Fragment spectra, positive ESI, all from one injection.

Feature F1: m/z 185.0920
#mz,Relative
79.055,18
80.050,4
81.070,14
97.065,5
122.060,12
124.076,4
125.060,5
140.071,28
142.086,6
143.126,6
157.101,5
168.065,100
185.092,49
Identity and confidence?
Best ion formula, uncertain: C8H13N2O3+. Elutes at 580 s.
Fragment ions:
m/z 185.092 C8H13N2O3+ (precursor)
m/z 168.065 C8H10NO3+
m/z 142.086 C7H12NO2+
m/z 140.071 C7H10NO2+
m/z 125.060 C7H9O2+
m/z 124.076 C7H10NO+
m/z 122.060 C7H8NO+
m/z 97.065 C6H9O+
m/z 81.070 C6H9+
m/z 80.050 C5H6N+
m/z 79.055 C6H7+

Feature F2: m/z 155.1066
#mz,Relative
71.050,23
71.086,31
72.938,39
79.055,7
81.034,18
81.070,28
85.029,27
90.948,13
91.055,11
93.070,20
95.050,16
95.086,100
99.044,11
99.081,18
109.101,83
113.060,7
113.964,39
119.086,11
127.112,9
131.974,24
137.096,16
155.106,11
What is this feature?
Composition C9H15O2+; not identified further. Elutes at 580 s.
Chance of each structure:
5-pentyl-3H-furan-2-one, CCCCCC1=CCC(=O)O1 as [M+H]+: 0.08
4-oxononanoic acid, CCCCCC(=O)CCC(=O)O as [M+H-H2O]+: 0.06
something else: 0.86
Fragment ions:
m/z 155.106 C9H15O2+ (precursor)
m/z 137.096 C9H13O+
m/z 127.112 C8H15O+
m/z 119.086 C9H11+
m/z 113.060 C6H9O2+
m/z 109.101 C8H13+
m/z 99.081 C6H11O+
m/z 99.044 C5H7O2+
m/z 95.086 C7H11+
m/z 95.050 C6H7O+
m/z 93.070 C7H9+
m/z 91.055 C7H7+
m/z 85.029 C4H5O2+
m/z 81.070 C6H9+
m/z 81.034 C5H5O+
m/z 79.055 C6H7+
m/z 71.086 C5H11+
m/z 71.050 C4H7O+

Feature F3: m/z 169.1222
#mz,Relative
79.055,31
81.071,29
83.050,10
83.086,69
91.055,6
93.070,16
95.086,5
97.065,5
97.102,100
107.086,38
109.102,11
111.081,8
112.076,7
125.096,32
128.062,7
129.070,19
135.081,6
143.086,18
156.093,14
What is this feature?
Composition C10H17O2+; not identified further. Elutes at 592 s.
Fragment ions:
m/z 135.081 C9H11O+
m/z 125.096 C8H13O+
m/z 111.081 C7H11O+
m/z 109.102 C8H13+
m/z 107.086 C8H11+
m/z 97.102 C7H13+
m/z 97.065 C6H9O+
m/z 95.086 C7H11+
m/z 93.070 C7H9+
m/z 91.055 C7H7+
m/z 83.086 C6H11+
m/z 83.050 C5H7O+
m/z 81.071 C6H9+
m/z 79.055 C6H7+

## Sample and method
Species: Streptomyces clavuligerus
Acquired on: Q Exactive
Study design: Streptomyces species, including clavulanic acid producers, were grown on solid media and extracted with methanol (M) or PBS. Extracts were compared by untargeted LC-MS/MS to link metabolites to biosynthetic gene clusters. Runs include overexpression and knockout strains versus wild type, several media, environmental samples, media controls and blanks.
Genotype: nocE overexpression
Extract: methanol
Dataset: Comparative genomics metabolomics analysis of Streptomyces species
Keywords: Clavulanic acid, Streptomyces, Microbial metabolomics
